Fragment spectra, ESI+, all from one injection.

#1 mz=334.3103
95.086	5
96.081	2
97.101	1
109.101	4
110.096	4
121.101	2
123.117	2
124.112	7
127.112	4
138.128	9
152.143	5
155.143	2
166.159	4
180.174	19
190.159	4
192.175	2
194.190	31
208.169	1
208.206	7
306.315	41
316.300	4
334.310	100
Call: Composition C22H40NO+; not identified further. tR 26.0 min.
Peak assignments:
334.310: C22H40NO+ precursor
316.300: C22H38N+ (H2O lost)
306.315: C21H40N+ (CO lost)
208.206: C14H26N+
194.190: C13H24N+
192.175: C13H22N+
190.159: C13H20N+
180.174: C12H22N+
166.159: C11H20N+
155.143: C10H19O+
152.143: C10H18N+
138.128: C9H16N+
127.112: C8H15O+
124.112: C8H14N+
123.117: C9H15+
121.101: C9H13+
110.096: C7H12N+
109.101: C8H13+
95.086: C7H11+

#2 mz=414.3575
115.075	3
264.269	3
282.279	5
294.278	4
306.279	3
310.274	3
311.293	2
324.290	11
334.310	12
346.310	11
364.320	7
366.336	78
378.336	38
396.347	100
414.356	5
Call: Composition C24H48NO4+; not identified further. tR 26.4 min.
Peak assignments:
414.356: C24H48NO4+ precursor
396.347: C24H46NO3+ (H2O lost)
378.336: C24H44NO2+ (2 H2O lost)
366.336: C23H44NO2+ (CH4O2 lost)
364.320: C23H42NO2+ (CH6O2 lost)
346.310: C23H40NO+ (CH8O3 lost)
334.310: C22H40NO+ (C2H8O3 lost)
324.290: C20H38NO2+ (C4H10O2 lost)
282.279: C18H36NO+

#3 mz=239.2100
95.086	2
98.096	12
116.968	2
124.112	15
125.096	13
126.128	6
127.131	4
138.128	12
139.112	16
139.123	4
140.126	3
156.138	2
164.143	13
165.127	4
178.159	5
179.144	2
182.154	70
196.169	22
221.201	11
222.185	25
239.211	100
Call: Composition C14H27N2O+; not identified further. tR 26.4 min.
Peak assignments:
239.211: C14H27N2O+ precursor
222.185: C14H24NO+ (NH3 lost)
221.201: C14H25N2+ (H2O lost)
196.169: C12H22NO+ (C2H5N lost)
182.154: C11H20NO+ (C3H7N lost)
178.159: C12H20N+ (C2H7NO lost)
165.127: C11H17O+ (C3H10N2 lost)
164.143: C11H18N+ (C3H9NO lost)
139.123: C8H15N2+
139.112: C9H15O+
138.128: C9H16N+
126.128: C8H16N+
125.096: C8H13O+
124.112: C8H14N+
98.096: C6H12N+

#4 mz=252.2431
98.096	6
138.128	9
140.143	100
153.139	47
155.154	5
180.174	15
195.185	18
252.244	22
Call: Likely formula C15H29N3 ([M+H]+, ion C15H30N3+). tR 26.6 min.
Peak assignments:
252.244: C15H30N3+ precursor
195.185: C12H23N2+ (C3H7N lost)
180.174: C12H22N+ (C3H8N2 lost)
155.154: C9H19N2+ (C6H11N lost)
153.139: C9H17N2+ (C6H13N lost)
140.143: C9H18N+
138.128: C9H16N+
98.096: C6H12N+

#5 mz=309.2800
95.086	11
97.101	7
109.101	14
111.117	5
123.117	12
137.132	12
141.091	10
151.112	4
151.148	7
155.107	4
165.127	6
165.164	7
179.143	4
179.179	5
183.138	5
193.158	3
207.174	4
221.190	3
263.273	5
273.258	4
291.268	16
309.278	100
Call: Composition C20H37O2+; not identified further. tR 26.6 min.
Peak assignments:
309.278: C20H37O2+ precursor
291.268: C20H35O+ (H2O lost)
273.258: C20H33+ (2 H2O lost)
263.273: C19H35+ (CH2O2 lost)
221.190: C15H25O+ (C5H12O lost)
207.174: C14H23O+
193.158: C13H21O+
183.138: C11H19O2+
179.179: C13H23+
179.143: C12H19O+
165.164: C12H21+
165.127: C11H17O+
155.107: C9H15O2+
151.148: C11H19+
151.112: C10H15O+
141.091: C8H13O2+
137.132: C10H17+
123.117: C9H15+
111.117: C8H15+
109.101: C8H13+
97.101: C7H13+
95.086: C7H11+

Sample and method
Sample origin: Homo sapiens
Instrument: LTQ Orbitrap Velos
Preparation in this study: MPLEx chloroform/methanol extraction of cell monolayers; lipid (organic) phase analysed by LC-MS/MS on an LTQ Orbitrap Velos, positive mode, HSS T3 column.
Material: primary human airway epithelial cells
Method: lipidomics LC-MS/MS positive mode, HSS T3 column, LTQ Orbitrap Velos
Treatment: mock infection
Time: 48 h
Title: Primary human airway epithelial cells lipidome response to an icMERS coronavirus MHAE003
